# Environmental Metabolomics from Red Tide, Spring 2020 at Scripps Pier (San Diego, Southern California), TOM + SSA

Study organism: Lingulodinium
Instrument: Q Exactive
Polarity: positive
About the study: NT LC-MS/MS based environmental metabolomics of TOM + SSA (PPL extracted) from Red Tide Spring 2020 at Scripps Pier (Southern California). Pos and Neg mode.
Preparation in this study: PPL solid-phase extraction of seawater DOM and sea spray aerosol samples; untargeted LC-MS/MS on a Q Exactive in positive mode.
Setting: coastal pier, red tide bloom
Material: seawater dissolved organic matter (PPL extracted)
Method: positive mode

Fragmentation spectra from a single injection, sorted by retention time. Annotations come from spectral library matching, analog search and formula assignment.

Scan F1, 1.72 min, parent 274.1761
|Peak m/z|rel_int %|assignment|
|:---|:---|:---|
|84.0450|4||
|84.0814|12|C5H10N+|
|86.0970|100|C5H12N+|
|110.0716|2||
|115.0869|2||
|116.0709|2||
|120.0811|4||
|129.1024|8||
|157.1336|60|C8H17N2O+|
|161.0921|16|C6H13N2O3+|
|175.1193|3||
|185.1285|30|C9H17N2O2+ (loss of C3H7NO2)|
|203.1392|2||
Assignment: Likely formula C12H23N3O4 ([M+H]+, ion C12H24N3O4+). Likely class: Polypeptides. Estimated probability 0.98.
Chance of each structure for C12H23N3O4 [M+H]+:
  Ile-Ala-Ala, CCC(C)C(N)C(=O)NC(C)C(=O)NC(C)C(=O)O (15%)
  Leu-Ala-Ala, CC(C)CC(N)C(=O)NC(C)C(=O)NC(C)C(=O)O (11%)
  none of these (74%)

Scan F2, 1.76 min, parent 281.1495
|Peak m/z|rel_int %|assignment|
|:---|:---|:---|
|84.0450|7|C4H6NO+|
|84.0814|19|C5H10N+|
|86.0970|32|C5H12N+|
|91.0547|6|C7H7+|
|104.0533|37||
|110.0717|7||
|119.0494|7|C8H7O+|
|120.0810|9||
|123.0793|13||
|129.1024|16||
|136.0758|100|C8H10NO+|
|150.0585|8||
|165.0547|18|C9H9O3+|
|182.0813|40|C9H12NO3+ (loss of C5H9NO)|
|215.1392|7|C10H19N2O3+ (loss of C4H2O)|
|245.1287|6|C14H17N2O2+ (loss of 2 H2O)|
|263.1384|6||
|281.1491|33|C14H21N2O4+ precursor|
Assignment: Likely formula C14H20N2O4 ([M+H]+, ion C14H21N2O4+). Likely class: Carboxylic acids and derivatives. Estimated probability 0.97.

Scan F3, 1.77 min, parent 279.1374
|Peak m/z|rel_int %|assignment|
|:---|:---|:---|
|84.0450|10|C4H6NO+|
|84.0813|15|C5H10N+|
|85.0402|6|C3H5N2O+|
|86.0970|39|C5H12N+|
|110.0716|8||
|113.1076|11|C6H13N2+|
|116.0708|8|C5H10NO2+|
|129.1024|13||
|136.0758|6|C8H10NO+|
|141.1022|42|C7H13N2O+|
|169.1335|33|C9H17N2O+|
|180.1019|9|C10H14NO2+ (loss of CH9NO2S)|
|187.1077|15|C8H15N2O3+ (loss of C3H8OS)|
|197.1285|10|C10H17N2O2+ (loss of CH6O2S)|
|215.1390|100|C10H19N2O3+ (loss of CH4OS)|
|233.1317|25|C10H21N2O2S+ (loss of CH2O2)|
|261.1264|7|C11H21N2O3S+ (loss of H2O)|
|279.1365|25|C11H23N2O4S+ precursor|
Assignment: Likely formula C11H22N2O4S ([M+H]+, ion C11H23N2O4S+). Likely class: Carboxylic acids and derivatives. Estimated probability 0.98.

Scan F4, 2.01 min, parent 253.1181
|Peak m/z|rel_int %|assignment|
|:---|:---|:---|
|84.0450|5|C4H6NO+|
|84.0814|31|C5H10N+|
|86.0970|25|C5H12N+|
|87.0559|4|C3H7N2O+|
|89.0603|5||
|103.0394|8||
|104.0533|6||
|110.0716|12||
|116.0709|4||
|120.0810|96||
|129.1024|24||
|136.0758|4|C8H10NO+|
|162.0914|5|C10H12NO+ (loss of C2H5NO3)|
|166.0863|100|C9H12NO2+ (loss of C3H5NO2)|
|175.1192|5||
|207.1126|25|C11H15N2O2+ (loss of CH2O2)|
|235.1065|6||
|253.1182|17|C12H17N2O4+ precursor|
Assignment: Level 3: C12H16N2O4 | [M+H]+ | Ser-phe or isomer | NC(CO)C(=O)NC(Cc1ccccc1)C(=O)O

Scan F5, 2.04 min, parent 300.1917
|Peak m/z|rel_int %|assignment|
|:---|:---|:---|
|84.0450|6|C4H6NO+|
|84.0814|21|C5H10N+|
|86.0606|5|C4H8NO+|
|86.0970|62|C5H12N+|
|89.0602|12||
|110.0716|7|C5H8N3+|
|116.0708|48|C5H10NO2+|
|120.0810|3||
|129.1024|13||
|130.0865|3||
|133.0860|7||
|157.1336|9|C8H17N2O+|
|183.1492|15|C10H19N2O+|
|185.1285|8|C9H17N2O2+|
|187.1077|100|C8H15N2O3+|
|211.1439|12|C11H19N2O2+ (loss of C3H7NO2)|
|283.1750|6||
|300.1916|16|C14H26N3O4+ precursor|
Assignment: Likely formula C14H25N3O4 ([M+H]+, ion C14H26N3O4+). Estimated probability 0.97.

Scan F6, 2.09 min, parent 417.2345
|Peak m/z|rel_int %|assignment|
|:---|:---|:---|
|84.0450|11|C4H6NO+|
|84.0814|26|C5H10N+|
|86.0970|100|C5H12N+|
|102.0553|6|C4H8NO2+|
|110.0716|8|C5H8N3+|
|116.0709|10|C5H10NO2+|
|129.1024|20||
|130.0501|5|C5H8NO3+|
|134.0449|10|C4H8NO4+|
|143.1180|7|C7H15N2O+|
|171.1130|9|C8H15N2O2+|
|185.1649|69|C10H21N2O+|
|187.0716|5|C7H11N2O4+|
|201.1234|8|C9H17N2O3+|
|205.0819|22|C7H13N2O5+|
|213.1597|33|C11H21N2O2+|
|304.1500|6|C12H22N3O6+|
|417.2368|7|C18H33N4O7+ precursor|
Assignment: Likely formula C18H32N4O7 ([M+H]+, ion C18H33N4O7+). Likely class: Polypeptides. Estimated probability 0.96.

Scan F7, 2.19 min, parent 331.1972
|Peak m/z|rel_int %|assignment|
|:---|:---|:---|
|83.0609|12|C4H7N2+|
|84.0450|25|C4H6NO+|
|84.0814|45|C5H10N+|
|86.0970|100|C5H12N+|
|89.0715|57|C3H9N2O+|
|110.0716|14|C5H8N3+|
|120.0810|12||
|129.1024|39||
|132.1020|34|C6H14NO2+|
|154.0974|28|C7H12N3O+|
|155.0815|23|C7H11N2O2+|
|166.0498|25|C8H8NO3+|
|182.0925|16|C8H12N3O2+|
|183.0764|48|C8H11N2O3+|
|200.1029|52|C8H14N3O3+|
|218.1212|10||
|242.1503|9|C11H20N3O3+ (loss of C3H7NO2)|
|313.1870|21|C14H25N4O4+ (loss of H2O)|
Assignment: Likely formula C14H26N4O5 ([M+H]+, ion C14H27N4O5+). Estimated probability 0.97.

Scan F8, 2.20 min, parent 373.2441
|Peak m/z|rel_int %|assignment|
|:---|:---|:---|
|84.0450|13|C4H6NO+|
|84.0814|31|C5H10N+|
|86.0970|100|C5H12N+|
|116.0709|10|C5H10NO2+|
|129.1024|27||
|130.0500|27|C5H8NO3+|
|130.0864|10|C6H12NO2+|
|147.0764|40|C5H11N2O3+|
|147.1128|13|C6H15N2O2+|
|161.0921|6|C6H13N2O3+|
|169.0971|4|C8H13N2O2+|
|185.1649|22|C10H21N2O+|
|187.1078|4|C8H15N2O3+|
|199.1805|17|C11H23N2O+|
|213.1597|11|C11H21N2O2+|
|227.1754|5|C12H23N2O2+|
|260.1607|6|C11H22N3O4+|
|373.2455|16|C17H33N4O5+ precursor|
Assignment: Likely formula C17H32N4O5 ([M+H]+, ion C17H33N4O5+). Estimated probability 0.98.

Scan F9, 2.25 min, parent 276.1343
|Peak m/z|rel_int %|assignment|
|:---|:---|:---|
|83.0610|100|C4H7N2+|
|84.0450|7|C4H6NO+|
|84.0814|25|C5H10N+|
|86.0970|55|C5H12N+|
|87.1002|4||
|110.0717|7|C5H8N3+|
|112.0873|4|C5H10N3+|
|116.0709|4||
|120.0811|28||
|129.0661|4|C5H9N2O2+|
|129.1024|23||
|136.0759|16|C8H10NO+|
|159.0917|6|C10H11N2+|
|175.1191|7||
|230.1290|21|C13H16N3O+ (loss of CH2O2)|
|232.1406|8||
|253.1657|4||
|276.1360|72|C14H18N3O3+ precursor|
Assignment: Ion formula C14H18N3O3+; adduct and structure open. Likely class: Carboxylic acids and derivatives. Estimated probability 0.90.

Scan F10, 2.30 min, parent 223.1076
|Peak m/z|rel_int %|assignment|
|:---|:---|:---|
|84.0813|4||
|86.0969|9||
|120.0809|100||
|129.1023|5||
|131.0492|2|C9H7O+ (loss of C2H8N2O2)|
|166.0862|56|C9H12NO2+ (*NC(Cc1ccccc1)C(=O)O)|
|177.1021|20|C10H13N2O+ (loss of CH2O2)|
|223.1083|3|C11H15N2O3+ precursor|
Assignment: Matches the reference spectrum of Glycyl-L-phenylalanine. Formula C11H14N2O3, ion [M+H]+, structure C(=O)(CN)NC(Cc1ccccc1)C(=O)O.

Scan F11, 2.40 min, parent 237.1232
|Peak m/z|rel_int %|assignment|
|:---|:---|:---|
|84.0813|6|C5H10N+|
|86.0970|27|C5H12N+|
|120.0810|94||
|129.1023|5||
|130.0864|4|C6H12NO2+|
|131.0492|3||
|147.1127|5||
|149.0597|2||
|166.0862|100|C9H12NO2+ (loss of C3H5NO)|
|175.1191|2||
|191.1178|6|C11H15N2O+ (loss of CH2O2)|
|237.1233|6|C12H17N2O3+ precursor|
Assignment: Likely formula C12H16N2O3 ([M+H]+, ion C12H17N2O3+). Likely class: Carboxylic acids and derivatives. Estimated probability 0.98.
Chance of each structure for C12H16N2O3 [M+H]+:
  Ala-phe, CC(N)C(=O)NC(Cc1ccccc1)C(=O)O (30%)
  none of these (70%)

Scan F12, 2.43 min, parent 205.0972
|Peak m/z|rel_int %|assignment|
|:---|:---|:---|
|118.0653|12|C8H8N+ (loss of C3H5NO2)|
|132.0808|5|C9H10N+ (loss of C2H3NO2)|
|144.0808|14|C10H10N+ (loss of CH3NO2)|
|146.0599|81|C9H8NO+ (loss of C2H5NO)|
|159.0916|9|C10H11N2+ (loss of CH2O2)|
|170.0599|5|C11H8NO+ (loss of H2O + NH3)|
|188.0705|100|C11H10NO2+ (loss of NH3)|
Assignment: Neutral formula C11H12N2O2 ([M+H]+); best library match Tryptophan, SMILES NC(Cc1c[nH]c2ccccc12)C(=O)O. The isomer O=C(O)CNCc1c[nH]c2ccccc12 fits about as well.

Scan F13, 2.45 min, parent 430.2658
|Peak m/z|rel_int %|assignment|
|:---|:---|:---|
|84.0450|16|C4H6NO+|
|84.0814|45|C5H10N+|
|86.0970|100|C5H12N+|
|101.0714|7|C4H9N2O+|
|110.0716|5|C5H8N3+|
|129.1024|53||
|130.0500|26|C5H8NO3+|
|143.1179|19|C7H15N2O+|
|147.0764|56|C5H11N2O3+|
|147.1127|6|C6H15N2O2+|
|157.1336|8|C8H17N2O+|
|171.1128|25|C8H15N2O2+|
|185.1286|6|C9H17N2O2+|
|187.0714|6|C7H11N2O4+|
|199.1804|8|C11H23N2O+|
|204.0978|6|C7H14N3O4+|
|242.1506|7|C11H20N3O3+|
|260.1605|22|C11H22N3O4+|
Assignment: Likely formula C19H35N5O6 ([M+H]+, ion C19H36N5O6+). Estimated probability 0.96.

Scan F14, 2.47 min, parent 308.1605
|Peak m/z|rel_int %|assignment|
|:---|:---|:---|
|84.0450|7|C4H6NO+|
|84.0814|20|C5H10N+|
|86.0970|43|C5H12N+|
|90.0555|3||
|102.0554|2||
|110.0716|4|C5H8N3+|
|112.0872|2||
|116.0710|2||
|120.0810|100||
|129.1024|18||
|130.0500|3||
|130.0864|2||
|161.0921|3||
|175.1194|2||
|185.1649|2||
|191.1179|47|C11H15N2O+|
|219.1129|13|C12H15N2O2+ (loss of C3H7NO2)|
|237.1231|5|C12H17N2O3+ (loss of C3H5NO)|
Assignment: Likely formula C15H21N3O4 ([M+H]+, ion C15H22N3O4+). Likely class: Polypeptides. Estimated probability 0.98.
Chance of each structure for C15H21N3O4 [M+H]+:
  Phe-Ala-Ala, CC(NC(=O)C(C)NC(=O)C(N)Cc1ccccc1)C(=O)O (45%)
  H-Ala-Phe-Ala-OH, CC(N)C(=O)NC(Cc1ccccc1)C(=O)NC(C)C(=O)O (4%)
  none of these (51%)

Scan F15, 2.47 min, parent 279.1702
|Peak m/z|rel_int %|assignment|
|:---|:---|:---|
|84.0450|4|C4H6NO+|
|84.0814|15|C5H10N+|
|86.0970|70|C5H12N+|
|87.1003|10||
|110.0716|5||
|112.0872|3||
|116.0709|8|C5H10NO2+|
|120.0810|7||
|129.1024|14||
|162.0911|3||
|166.0864|5|C9H12NO2+|
|166.1137|3||
|175.1191|3||
|180.1019|89|C10H14NO2+ (loss of C5H9NO)|
|197.1035|3||
|199.1805|4||
|233.1645|6|C14H21N2O+ (loss of CH2O2)|
|279.1702|100|C15H23N2O3+ precursor|
Assignment: Ion formula C15H23N2O3+; adduct and structure open. Likely class: Carboxylic acids and derivatives. Estimated probability 1.00.

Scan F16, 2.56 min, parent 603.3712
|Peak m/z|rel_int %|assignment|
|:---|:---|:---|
|84.0814|100|C5H10N+|
|86.0970|31|C5H12N+|
|101.1078|9|C5H13N2+|
|129.1024|78||
|148.0605|10|C5H10NO4+|
|185.1286|5|C9H17N2O2+|
|187.1441|10|C9H19N2O2+|
|197.1649|32|C11H21N2O+|
|215.1391|16|C10H19N2O3+|
|224.1758|8|C12H22N3O+|
|242.1864|5|C12H24N3O2+|
|249.1081|17|C9H17N2O6+|
|327.2755|5|C17H35N4O2+|
|337.2599|8||
|344.1820|5|C15H26N3O6+|
|355.2705|10|C18H35N4O3+|
|362.1921|5|C15H28N3O7+|
|603.3727|63|C27H51N6O9+ precursor|
Assignment: Likely formula C27H50N6O9 ([M+H]+, ion C27H51N6O9+). Estimated probability 1.00.

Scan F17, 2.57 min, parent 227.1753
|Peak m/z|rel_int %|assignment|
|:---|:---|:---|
|79.0549|2||
|84.0814|3|C5H10N+|
|86.0970|59|C5H12N+|
|96.0813|20|C6H10N+|
|110.0716|8||
|113.1076|4|C6H13N2+|
|114.0916|14|C6H12NO+|
|129.1024|7||
|156.0768|11||
|157.1335|1||
|199.1805|4|C11H23N2O+ (loss of CO)|
|209.1649|22|C12H21N2O+ (loss of H2O)|
|227.1753|100|C12H23N2O2+ precursor|
Assignment: Ion formula C12H23N2O2+; adduct and structure open. Another ion of the same compound would help confirm this. Estimated probability 0.92.

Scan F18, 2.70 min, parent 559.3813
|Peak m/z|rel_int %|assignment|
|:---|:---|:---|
|84.0814|100|C5H10N+|
|86.0970|58|C5H12N+|
|101.1078|9|C5H13N2+|
|129.1024|72||
|183.1493|12|C10H19N2O+|
|185.1649|12|C10H21N2O+|
|197.1649|25|C11H21N2O+|
|199.1806|22|C11H23N2O+|
|200.1756|5|C10H22N3O+|
|210.1602|8|C11H20N3O+|
|213.1598|11|C11H21N2O2+|
|227.1754|14|C12H23N2O2+|
|228.1706|7|C11H22N3O2+|
|313.2598|7|C16H33N4O2+|
|323.2442|10||
|341.2548|13|C17H33N4O3+|
|454.3390|11|C23H44N5O4+|
|559.3828|43|C26H51N6O7+ precursor|
Assignment: Likely formula C26H50N6O7 ([M+H]+, ion C26H51N6O7+). Likely class: Carboxylic acids and derivatives. Estimated probability 1.00.

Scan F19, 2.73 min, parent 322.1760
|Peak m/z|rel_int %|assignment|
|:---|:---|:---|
|84.0450|5|C4H6NO+|
|84.0814|24|C5H10N+|
|86.0970|47|C5H12N+|
|88.0399|8|C3H6NO2+|
|110.0716|6|C5H8N3+|
|116.0709|4||
|120.0810|100||
|129.1024|15||
|130.0864|7|C6H12NO2+|
|157.1336|3||
|173.1285|5|C8H17N2O2+|
|185.0558|3||
|189.1598|8||
|219.1493|39|C13H19N2O+|
|223.1077|26|C11H15N2O3+ (loss of C5H9NO)|
|230.0773|3||
|247.1441|10|C14H19N2O2+ (loss of C2H5NO2)|
|302.2439|7||
Assignment: Likely formula C16H23N3O4 ([M+H]+, ion C16H24N3O4+). Estimated probability 0.96.
Chance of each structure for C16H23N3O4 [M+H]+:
  Phe-Val-Gly, CC(C)C(NC(=O)C(N)Cc1ccccc1)C(=O)NCC(=O)O (17%)
  Val-Phe-Gly, CC(C)C(N)C(=O)NC(Cc1ccccc1)C(=O)NCC(=O)O (8%)
  Phe-Gly-Val, CC(C)C(NC(=O)CNC(=O)C(N)Cc1ccccc1)C(=O)O (4%)
  none of these (71%)

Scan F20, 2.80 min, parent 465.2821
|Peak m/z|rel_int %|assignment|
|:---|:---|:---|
|84.0449|9|C4H6NO+|
|84.0813|20|C5H10N+|
|86.0969|36|C5H12N+|
|110.0716|98|C5H8N3+|
|120.0809|20||
|129.1023|21||
|169.1335|79|C9H17N2O+|
|197.1284|41|C10H17N2O2+|
|217.1083|10||
|219.1492|12|C13H19N2O+|
|231.1702|8|C11H23N2O3+|
|235.1188|92|C11H15N4O2+|
|288.1816|14||
|316.1766|75|C16H22N5O2+|
|328.2229|20|C16H30N3O4+|
|334.1870|7|C16H24N5O3+|
|447.2713|100|C22H35N6O4+ (loss of H2O)|
|465.2846|21|C22H37N6O5+ precursor|
Assignment: Likely formula C22H36N6O5 ([M+H]+, ion C22H37N6O5+). Likely class: Polypeptides. Estimated probability 0.94.

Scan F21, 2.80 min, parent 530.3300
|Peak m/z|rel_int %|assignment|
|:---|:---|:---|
|84.0450|5|C4H6NO+|
|84.0814|11|C5H10N+|
|86.0970|31|C5H12N+|
|110.0716|7|C5H8N3+|
|112.0872|14|C5H10N3+|
|129.1024|12||
|140.0818|5|C6H10N3O+|
|157.1085|8|C6H13N4O+|
|183.1492|10|C10H19N2O+|
|199.1806|4|C11H23N2O+|
|210.1599|4|C11H20N3O+|
|211.1438|4|C11H19N2O2+|
|225.1710|37|C11H21N4O+|
|253.1658|12||
|355.2808|4||
|401.2868|7|C18H37N6O4+|
|513.3041|9|C23H41N6O7+ (loss of NH3)|
|530.3303|100|C23H44N7O7+ precursor|
Assignment: Best formula C23H43N7O7 as [M+H]+; not identified further.

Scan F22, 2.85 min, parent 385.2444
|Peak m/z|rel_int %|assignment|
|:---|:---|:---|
|84.0450|11|C4H6NO+|
|84.0814|30|C5H10N+|
|86.0970|100|C5H12N+|
|98.0605|9|C5H8NO+|
|110.0716|22|C5H8N3+|
|116.0709|12|C5H10NO2+|
|120.0810|13||
|129.1024|28||
|169.1335|75|C9H17N2O+|
|173.0921|10|C7H13N2O3+|
|183.1492|83|C10H19N2O+|
|189.1234|18|C8H17N2O3+|
|197.1285|67|C10H17N2O2+|
|211.1436|50|C11H19N2O2+|
|272.1604|33|C12H22N3O4+|
|286.1760|72|C13H24N3O4+ (loss of C5H9NO)|
|310.2126|10|C16H28N3O3+ (loss of C2H5NO2)|
|385.2463|51|C18H33N4O5+ precursor|
Assignment: Likely formula C18H32N4O5 ([M+H]+, ion C18H33N4O5+). Likely class: Polypeptides. Estimated probability 1.00.

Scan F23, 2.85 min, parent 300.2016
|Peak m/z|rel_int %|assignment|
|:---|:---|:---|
|84.0450|2||
|84.0813|11||
|86.0970|30||
|89.0602|100|C4H9O2+|
|110.0716|2||
|116.0708|34||
|120.0809|2||
|129.1023|8||
|133.0860|61|C6H13O3+|
|157.1335|14||
|177.1121|16||
|185.1284|3||
|195.1229|4||
|239.1489|4||
|283.1750|43|C12H27O7+ (loss of NH3)|
Assignment: Ion formula C12H30NO7+; adduct and structure open. Likely class: Organooxygen compounds. Estimated probability 1.00.

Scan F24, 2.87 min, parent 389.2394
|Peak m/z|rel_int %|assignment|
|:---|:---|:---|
|84.0450|4|C4H6NO+|
|84.0814|13|C5H10N+|
|86.0970|100|C5H12N+|
|120.0809|5||
|129.1024|27||
|157.0972|7|C7H13N2O2+|
|159.1128|12|C7H15N2O2+|
|173.1285|8|C8H17N2O2+|
|183.1128|4||
|187.1078|6|C8H15N2O3+|
|187.1440|5|C9H19N2O2+|
|189.1233|8|C8H17N2O3+|
|199.1805|8|C11H23N2O+|
|201.1234|5|C9H17N2O3+|
|203.1390|8|C9H19N2O3+|
|215.1390|10|C10H19N2O3+|
|233.1494|10|C10H21N2O4+|
|371.2288|3||
Assignment: Likely formula C17H32N4O6 ([M+H]+, ion C17H33N4O6+). Estimated probability 0.94.

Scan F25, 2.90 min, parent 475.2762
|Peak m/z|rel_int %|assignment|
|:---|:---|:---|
|84.0450|9|C4H6NO+|
|84.0813|9|C5H10N+|
|86.0970|100|C5H12N+|
|102.0553|5|C4H8NO2+|
|129.1024|8||
|130.0500|9|C5H8NO3+|
|148.0604|27|C5H10NO4+|
|187.1078|7|C8H15N2O3+|
|199.1804|35|C11H23N2O+|
|213.0866|5|C9H13N2O4+|
|215.1388|8|C10H19N2O3+|
|227.1753|19|C12H23N2O2+|
|231.0975|22|C9H15N2O5+|
|249.1080|53|C9H17N2O6+|
|259.0923|6|C10H15N2O6+|
|328.2223|4||
|344.1815|9|C15H26N3O6+|
|457.2658|7|C21H37N4O7+ (loss of H2O)|
Assignment: Likely formula C21H38N4O8 ([M+H]+, ion C21H39N4O8+). Estimated probability 0.98.
Chance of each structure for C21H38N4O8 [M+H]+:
  CCC(C)C(N)C(=O)NC(CC(C)C)C(=O)NC(C(=O)NC(CCC(=O)O)C(=O)O)C(C)O (14%)
  CCC(C)C(N)C(=O)NC(C(=O)NC(C(=O)NC(CCC(=O)O)C(=O)O)C(C)O)C(C)CC (in silico) (8%)
  CCC(C)C(NC(=O)C(N)CC(C)C)C(=O)NC(C(=O)NC(CCC(=O)O)C(=O)O)C(C)O (in silico) (3%)
  none of these (75%)

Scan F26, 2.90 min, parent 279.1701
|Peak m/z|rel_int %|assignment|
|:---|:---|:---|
|84.0813|7|C5H10N+|
|86.0970|27|C5H12N+|
|90.0555|3||
|110.0715|3||
|116.0708|2||
|120.0809|11||
|129.1023|7||
|136.0757|2||
|147.0917|7|C9H11N2+|
|147.1122|3||
|165.1022|3||
|166.0862|94|C9H12NO2+|
|173.1284|4||
|175.1191|2||
|183.1491|2||
|185.1648|2||
|233.1650|4|C14H21N2O+ (loss of CH2O2)|
|279.1701|100|C15H23N2O3+ precursor|
Assignment: Ion formula C15H23N2O3+; adduct and structure open. Estimated probability 0.97.

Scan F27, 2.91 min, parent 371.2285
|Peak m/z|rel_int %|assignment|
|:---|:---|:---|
|84.0450|9|C4H6NO+|
|84.0814|32|C5H10N+|
|86.0970|85|C5H12N+|
|110.0716|13|C5H8N3+|
|115.0869|4||
|116.0708|100|C5H10NO2+|
|120.0810|12||
|129.1023|25||
|136.0758|4|C8H10NO+|
|141.1022|4|C7H13N2O+|
|157.1335|47|C8H17N2O+|
|169.0971|5|C8H13N2O2+|
|183.1493|4||
|185.1285|80|C9H17N2O2+|
|187.1077|62|C8H15N2O3+|
|211.1436|8|C11H19N2O2+|
|256.1653|22|C12H22N3O3+|
|258.1444|4||
Assignment: Likely formula C17H30N4O5 ([M+H]+, ion C17H31N4O5+). Likely class: Polypeptides. Estimated probability 0.97.
Chance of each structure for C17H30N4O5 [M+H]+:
  Ala-Leu-Ala-Pro, CC(C)CC(NC(=O)C(C)N)C(=O)NC(C)C(=O)N1CCCC1C(=O)O (15%)
  none of these (85%)

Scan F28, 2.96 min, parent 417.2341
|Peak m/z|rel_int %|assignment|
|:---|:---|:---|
|84.0813|10|C5H10N+|
|86.0970|100|C5H12N+|
|129.1023|10||
|157.1335|13|C8H17N2O+|
|169.0971|9|C8H13N2O2+|
|171.1491|14|C9H19N2O+|
|185.1648|18|C10H21N2O+|
|187.1077|14|C8H15N2O3+|
|189.1233|10|C8H17N2O3+|
|199.1441|11|C10H19N2O2+|
|199.1805|9|C11H23N2O+|
|201.1232|19|C9H17N2O3+|
|203.1389|10|C9H19N2O3+|
|205.1183|9|C8H17N2O4+|
|213.1597|14|C11H21N2O2+|
|215.1028|9|C9H15N2O4+|
|219.1337|8|C9H19N2O4+|
|229.1184|12|C10H17N2O4+|
Assignment: Likely formula C18H32N4O7 ([M+H]+, ion C18H33N4O7+). Estimated probability 0.92.

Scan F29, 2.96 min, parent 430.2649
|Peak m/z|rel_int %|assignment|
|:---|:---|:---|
|84.0450|10|C4H6NO+|
|84.0814|20|C5H10N+|
|86.0970|100|C5H12N+|
|110.0716|6|C5H8N3+|
|116.0709|6|C5H10NO2+|
|120.0810|7||
|129.1024|21||
|133.0609|7|C4H9N2O3+|
|157.1336|9|C8H17N2O+|
|170.0448|7|C7H8NO4+|
|185.1286|8|C9H17N2O2+|
|187.0714|10|C7H11N2O4+|
|199.1805|16|C11H23N2O+|
|204.0975|13|C7H14N3O4+|
|227.1755|6|C12H23N2O2+|
|228.1342|10|C10H18N3O3+|
|242.1499|7|C11H20N3O3+|
|246.1448|5|C10H20N3O4+|
Assignment: Likely formula C19H35N5O6 ([M+H]+, ion C19H36N5O6+). Estimated probability 0.94.
